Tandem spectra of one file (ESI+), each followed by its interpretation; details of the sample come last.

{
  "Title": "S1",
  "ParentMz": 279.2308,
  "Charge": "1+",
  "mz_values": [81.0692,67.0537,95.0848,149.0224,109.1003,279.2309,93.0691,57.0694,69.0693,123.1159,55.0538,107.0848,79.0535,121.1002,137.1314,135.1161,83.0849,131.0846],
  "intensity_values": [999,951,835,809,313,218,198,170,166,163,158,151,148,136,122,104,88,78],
  "ann": ["C6H9+ loss of C12H22O2","C5H7+","C7H11+ loss of C11H20O2","","C8H13+ loss of C10H18O2","precursor","C7H9+ loss of C11H22O2","C4H9+","C5H9+","C9H15+ loss of C9H16O2","C4H7+","C8H11+ loss of C10H20O2","C6H7+","C9H13+ loss of C9H18O2","C10H17+ loss of C8H14O2","C10H15+ loss of C8H16O2","C6H11+ loss of C12H20O2","C10H11+ loss of C8H20O2"]
}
Ion formula C18H31O2+; adduct and structure open. Elutes at 14.4 min.

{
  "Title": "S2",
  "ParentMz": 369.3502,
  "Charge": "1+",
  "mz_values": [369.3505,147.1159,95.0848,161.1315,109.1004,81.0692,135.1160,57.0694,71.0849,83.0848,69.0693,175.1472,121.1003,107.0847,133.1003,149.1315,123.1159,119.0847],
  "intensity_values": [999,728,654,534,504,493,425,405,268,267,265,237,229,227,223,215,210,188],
  "ann": ["precursor","C11H15+","C7H11+","C12H17+","C8H13+","C6H9+","C10H15+","C4H9+","C5H11+","C6H11+","C5H9+","C13H19+ loss of C14H26","C9H13+","C8H11+","C10H13+","C11H17+","C9H15+","C9H11+"]
}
Ion formula C27H45+; adduct and structure open. Likely class: Steroids and steroid derivatives. Elutes at 14.3 min.

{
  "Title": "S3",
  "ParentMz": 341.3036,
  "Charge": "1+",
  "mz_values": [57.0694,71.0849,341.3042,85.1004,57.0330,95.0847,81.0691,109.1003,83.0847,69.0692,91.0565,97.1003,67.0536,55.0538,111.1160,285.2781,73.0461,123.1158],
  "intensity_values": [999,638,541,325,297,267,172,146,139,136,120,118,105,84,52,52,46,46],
  "ann": ["C4H9+","C5H11+","precursor","C6H13+","C3H5O+","C7H11+","C6H9+","C8H13+","C6H11+","C5H9+","","C7H13+","C5H7+","C4H7+","C8H15+","","","C9H15+"]
}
Ion formula C21H41O3+; adduct and structure open. Likely class: Glycerolipids. Possibly formed in the source. Elutes at 14.5 min.

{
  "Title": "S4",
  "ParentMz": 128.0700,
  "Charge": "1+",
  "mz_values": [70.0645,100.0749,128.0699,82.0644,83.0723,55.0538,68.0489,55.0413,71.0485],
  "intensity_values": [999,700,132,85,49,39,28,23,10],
  "ann": ["C4H8N+ loss of C2H2O2","C5H10NO+ loss of CO","precursor","C5H8N+ loss of CH2O2","","","","",""]
}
Ion formula C6H10NO2+; adduct and structure open. Elutes at 14.3 min.
Structure candidates for C6H9NO2 [M+H]+, most likely first: 5,6,7,7a-tetrahydro-3H-pyrrolo[1,2-c][1,3]oxazol-1-one, O=C1OCN2CCCC12 21%; not listed 79%

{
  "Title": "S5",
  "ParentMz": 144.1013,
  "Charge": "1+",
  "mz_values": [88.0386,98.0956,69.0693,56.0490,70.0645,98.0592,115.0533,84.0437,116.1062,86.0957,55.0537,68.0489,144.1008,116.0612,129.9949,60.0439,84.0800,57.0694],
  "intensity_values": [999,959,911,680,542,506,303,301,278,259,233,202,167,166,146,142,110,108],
  "ann": ["C3H6NO2+ loss of C4H8","C6H12N+ loss of CH2O2","C5H9+ loss of C2H5NO2","C3H6N+ loss of C4H8O2","C4H8N+ loss of C3H6O2","C5H8NO+ loss of C2H6O","","C4H6NO+ loss of C3H8O","C6H14NO+ loss of CO","C5H12N+ loss of C2H2O2","C4H7+ loss of C3H7NO2","C4H6N+ loss of C3H8O2","precursor","","","C2H6NO+ loss of C5H8O","C5H10N+ loss of C2H4O2","C4H9+ loss of C3H5NO2"]
}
Ion formula C7H14NO2+; adduct and structure open. Elutes at 14.4 min.

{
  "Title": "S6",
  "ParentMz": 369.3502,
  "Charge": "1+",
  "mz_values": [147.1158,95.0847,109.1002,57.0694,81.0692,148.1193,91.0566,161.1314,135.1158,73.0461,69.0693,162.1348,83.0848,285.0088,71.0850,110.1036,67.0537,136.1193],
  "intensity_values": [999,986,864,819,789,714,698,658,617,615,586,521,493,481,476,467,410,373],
  "ann": ["C11H15+","C7H11+","C8H13+","C4H9+","C6H9+","","","C12H17+","C10H15+","","C5H9+","","C6H11+","","C5H11+","","C5H7+",""]
}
Ion formula C27H45+; adduct and structure open. Likely class: Steroids and steroid derivatives. Elutes at 14.3 min.

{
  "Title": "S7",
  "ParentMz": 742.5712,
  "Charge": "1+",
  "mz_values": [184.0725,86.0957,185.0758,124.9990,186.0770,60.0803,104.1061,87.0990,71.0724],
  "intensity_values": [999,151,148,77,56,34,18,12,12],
  "ann": ["C5H15NO4P+","C5H12N+","","C2H6O4P+","","","","",""]
}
Level 3: PC O-34:3 | C42H80NO7P | [M+H]+. Elutes at 14.3 min.

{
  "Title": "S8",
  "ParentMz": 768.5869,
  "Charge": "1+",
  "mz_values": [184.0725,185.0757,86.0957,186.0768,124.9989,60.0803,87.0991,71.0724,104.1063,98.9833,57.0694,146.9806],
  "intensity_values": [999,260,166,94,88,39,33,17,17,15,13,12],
  "ann": ["C5H15NO4P+","","C5H12N+","","C2H6O4P+","","","","","","",""]
}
ether phosphatidylcholine; PC O-36:4; C44H82NO7P; [M+H]+. Sum composition; the individual chains are not resolved. Elutes at 14.5 min.

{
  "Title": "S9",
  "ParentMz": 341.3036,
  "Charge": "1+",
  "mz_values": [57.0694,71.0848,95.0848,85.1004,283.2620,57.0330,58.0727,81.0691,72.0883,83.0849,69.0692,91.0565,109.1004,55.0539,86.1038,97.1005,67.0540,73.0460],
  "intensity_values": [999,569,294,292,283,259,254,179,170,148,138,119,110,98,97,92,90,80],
  "ann": ["C4H9+","C5H11+","C7H11+","C6H13+","C18H35O2+ loss of C3H6O","C3H5O+","","C6H9+","","C6H11+","C5H9+","","C8H13+","C4H7+","","C7H13+","C5H7+",""]
}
Ion formula C21H41O3+; adduct and structure open. Possibly formed in the source. Elutes at 14.5 min.

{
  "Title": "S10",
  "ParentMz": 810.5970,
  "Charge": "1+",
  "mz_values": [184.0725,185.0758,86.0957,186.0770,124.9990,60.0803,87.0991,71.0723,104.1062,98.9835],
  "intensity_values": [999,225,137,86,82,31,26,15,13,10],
  "ann": ["C5H15NO4P+","","C5H12N+","","C2H6O4P+","","","","",""]
}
phosphatidylcholine; PC 38:4; C46H84NO8P; [M+H]+. Sum composition; the individual chains are not resolved. Elutes at 14.3 min.

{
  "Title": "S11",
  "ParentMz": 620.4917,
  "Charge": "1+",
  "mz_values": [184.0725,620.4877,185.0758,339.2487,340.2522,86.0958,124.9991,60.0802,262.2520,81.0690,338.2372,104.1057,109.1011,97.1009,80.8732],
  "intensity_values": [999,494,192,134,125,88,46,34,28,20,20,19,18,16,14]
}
Unassigned. Elutes at 14.3 min.

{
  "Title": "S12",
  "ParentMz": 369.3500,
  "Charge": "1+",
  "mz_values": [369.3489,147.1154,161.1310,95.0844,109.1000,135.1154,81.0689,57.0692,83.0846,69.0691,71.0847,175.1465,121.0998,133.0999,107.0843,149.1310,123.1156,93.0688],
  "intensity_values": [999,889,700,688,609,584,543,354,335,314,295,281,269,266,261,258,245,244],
  "ann": ["precursor","C11H15+","C12H17+","C7H11+","C8H13+","C10H15+","C6H9+","C4H9+","C6H11+","C5H9+","C5H11+","C13H19+ loss of C14H26","C9H13+","C10H13+","C8H11+","C11H17+","C9H15+","C7H9+"]
}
Ion formula C27H45+; adduct and structure open. Elutes at 14.5 min.

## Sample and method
Source: Homo sapiens
Mass spectrometer: Orbitrap Fusion Lumos
Material: plasma (NIST RM 8231 suite)
Method: C18 HSS T3, positive mode
Extract: cold ethanol protein precipitation
Group: suite 1 material B
Project: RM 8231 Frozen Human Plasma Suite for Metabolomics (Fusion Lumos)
